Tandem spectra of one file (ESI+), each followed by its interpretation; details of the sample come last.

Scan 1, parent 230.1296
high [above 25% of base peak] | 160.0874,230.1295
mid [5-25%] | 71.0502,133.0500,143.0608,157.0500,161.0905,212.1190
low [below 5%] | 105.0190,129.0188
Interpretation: C13H16N3O+; most likely C13H15N3O as [M+H]+. No structure assigned. RT 7.4 min.
Ranked candidates for C13H15N3O [M+H]+: CCCC(=O)NNc1ccc2ccccc2n1 (in silico), p=0.09; CC(C)C(=O)NNc1ccc2ccccc2n1 (in silico), p=0.04; none of these, p=0.87

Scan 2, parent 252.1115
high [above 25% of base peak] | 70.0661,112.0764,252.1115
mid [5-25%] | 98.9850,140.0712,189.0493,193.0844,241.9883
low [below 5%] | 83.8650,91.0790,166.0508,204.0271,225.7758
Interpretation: C13H15N3NaO+; most likely C13H15N3O as [M+Na]+. No structure assigned. Another ion of the same compound would help confirm this. RT 7.5 min.

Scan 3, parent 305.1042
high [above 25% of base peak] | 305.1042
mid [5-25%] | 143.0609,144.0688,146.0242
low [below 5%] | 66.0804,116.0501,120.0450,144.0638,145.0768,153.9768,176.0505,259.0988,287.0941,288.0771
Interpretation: C17H13N4O2+; most likely C17H12N4O2 as [M+H]+. No structure assigned. Class: Diazanaphthalenes. RT 8.2 min.
Ranked candidates for C17H12N4O2 [M+H]+: O=c1[nH]c2ccccc2c(=O)n1N=Cc1c[nH]c2ccccc12, p=0.21; O=c1[nH]c2ccccc2c(=O)n1Nc1ccc2ccccc2n1 (in silico), p=0.13; none of these, p=0.66

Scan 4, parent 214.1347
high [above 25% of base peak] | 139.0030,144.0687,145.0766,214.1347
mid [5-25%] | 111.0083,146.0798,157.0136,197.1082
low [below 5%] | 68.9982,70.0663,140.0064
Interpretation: C13H16N3+; most likely C13H15N3 as [M+H]+. No structure assigned. RT 8.3 min.

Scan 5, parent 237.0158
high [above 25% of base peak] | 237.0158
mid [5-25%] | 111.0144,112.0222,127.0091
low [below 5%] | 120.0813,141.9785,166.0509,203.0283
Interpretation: C10H9N2OS2+; most likely C10H8N2OS2 as [M+H]+. No structure assigned. Class: Pyridines and derivatives. RT 8.3 min.
Ranked candidates for C10H8N2OS2 [M+H]+: 2-(pyridin-2-yldisulfanyl)pyridin-3-ol, Oc1cccnc1SSc1ccccn1, p=0.30; 6-(pyridin-2-yldisulfanyl)pyridin-3-ol, Oc1ccc(SSc2ccccn2)nc1, p=0.21; 6-(pyridin-2-yldisulfanyl)-1H-pyridin-2-one, O=c1cccc(SSc2ccccn2)[nH]1, p=0.03; none of these, p=0.46

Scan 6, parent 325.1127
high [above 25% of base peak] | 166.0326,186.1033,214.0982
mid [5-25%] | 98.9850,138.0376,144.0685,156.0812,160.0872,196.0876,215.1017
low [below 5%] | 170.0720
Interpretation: C17H17N4OS+; most likely C17H16N4OS as [M+H]+. No structure assigned. RT 8.8 min.

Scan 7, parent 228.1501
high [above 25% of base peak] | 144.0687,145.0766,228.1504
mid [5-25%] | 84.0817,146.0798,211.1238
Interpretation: C14H18N3+; most likely C14H17N3 as [M+H]+. No structure assigned. Class: Quinolines and derivatives. RT 9.1 min.

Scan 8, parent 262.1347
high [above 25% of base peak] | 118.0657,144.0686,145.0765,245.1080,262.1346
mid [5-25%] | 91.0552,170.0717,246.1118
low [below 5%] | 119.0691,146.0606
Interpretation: C17H16N3+; most likely C17H15N3 as [M+H]+. No structure assigned. RT 9.2 min.
Ranked candidates for C17H15N3 [M+H]+: N-[(E)-(2-methylphenyl)methylideneamino]quinolin-2-amine, Cc1ccccc1C=NNc1ccc2ccccc2n1, p=0.47; N-[(E)-(4-methylphenyl)methylideneamino]quinolin-2-amine, Cc1ccc(C=NNc2ccc3ccccc3n2)cc1, p=0.19; none of these, p=0.34

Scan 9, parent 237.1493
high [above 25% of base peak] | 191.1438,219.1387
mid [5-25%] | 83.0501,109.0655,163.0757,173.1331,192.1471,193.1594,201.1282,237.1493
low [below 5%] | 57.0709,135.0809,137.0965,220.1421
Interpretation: C14H21O3+; most likely C14H20O3 as [M+H]+. No structure assigned. RT 9.4 min.

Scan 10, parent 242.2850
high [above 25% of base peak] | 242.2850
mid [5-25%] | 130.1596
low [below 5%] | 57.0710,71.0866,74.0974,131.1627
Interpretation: Ion formula C16H36N+; adduct and structure open. Class: Organonitrogen compounds. RT 9.5 min.

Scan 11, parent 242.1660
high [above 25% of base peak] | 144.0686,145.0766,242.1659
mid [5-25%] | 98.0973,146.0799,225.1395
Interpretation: C15H20N3+; most likely C15H19N3 as [M+H]+. No structure assigned. RT 10.0 min.

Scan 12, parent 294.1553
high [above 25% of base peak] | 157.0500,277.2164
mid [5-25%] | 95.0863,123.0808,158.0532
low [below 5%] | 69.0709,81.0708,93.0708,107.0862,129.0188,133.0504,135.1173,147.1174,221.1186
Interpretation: Best structure, with high confidence: Triethyl citrate, CCOC(=O)CC(O)(CC(=O)OCC)C(=O)OCC (C12H20O7, [M+NH4]+). Class: Carboxylic acids and derivatives. RT 10.0 min.
Ranked candidates for C12H20O7 [M+NH4]+: Triethyl citrate, CCOC(=O)CC(O)(CC(=O)OCC)C(=O)OCC, p=0.90; none of these, p=0.10

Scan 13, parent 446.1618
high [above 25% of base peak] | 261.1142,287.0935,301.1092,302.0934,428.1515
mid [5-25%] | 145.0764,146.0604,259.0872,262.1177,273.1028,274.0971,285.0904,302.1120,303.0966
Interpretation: Formula only (level 4): C19H21ClFN9O, [M+H]+. RT 10.2 min.

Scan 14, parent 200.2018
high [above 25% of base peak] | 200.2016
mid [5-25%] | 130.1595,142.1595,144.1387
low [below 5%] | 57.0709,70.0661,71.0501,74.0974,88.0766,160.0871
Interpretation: C12H26NO+; most likely C12H25NO as [M+H]+. No structure assigned. RT 10.4 min.
Ranked candidates for C12H25NO [M+H]+: N,N-dibutylbutanamide, CCCCN(CCCC)C(=O)CCC, p=0.17; 4-(dibutylamino)butanal, CCCCN(CCCC)CCCC=O, p=0.07; none of these, p=0.76

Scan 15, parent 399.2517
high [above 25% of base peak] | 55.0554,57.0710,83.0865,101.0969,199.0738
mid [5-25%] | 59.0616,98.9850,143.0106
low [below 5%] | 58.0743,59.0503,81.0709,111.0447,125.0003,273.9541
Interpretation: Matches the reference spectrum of Tri(butoxyethyl)phosphate. Formula C18H39O7P, ion [M+H]+, structure CCCCOCCOP(=O)(OCCOCCCC)OCCOCCCC. Compound class: Organic acids and derivatives / Organic phosphoric acids and derivatives. RT 11.0 min.

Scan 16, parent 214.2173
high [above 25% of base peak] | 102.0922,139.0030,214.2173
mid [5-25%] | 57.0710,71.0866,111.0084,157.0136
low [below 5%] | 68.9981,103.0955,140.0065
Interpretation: C13H28NO+; most likely C13H27NO as [M+H]+. No structure assigned. RT 11.1 min.
Ranked candidates for C13H27NO [M+H]+: N-octylpentanamide, CCCCCCCCNC(=O)CCCC, p=0.10; 3-methyl-N-octylbutanamide, CCCCCCCCNC(=O)CC(C)C, p=0.04; none of these, p=0.86

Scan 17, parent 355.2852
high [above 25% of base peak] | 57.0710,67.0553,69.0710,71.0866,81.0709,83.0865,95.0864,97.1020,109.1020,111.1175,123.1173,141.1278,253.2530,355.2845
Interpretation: Ion formula C21H39O4+; adduct and structure open. RT 11.4 min.

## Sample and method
Organism: Homo sapiens
MS platform: Q Exactive
Sample metadata: material: cultured cells; time: 4 h; treatment: Propionate
Data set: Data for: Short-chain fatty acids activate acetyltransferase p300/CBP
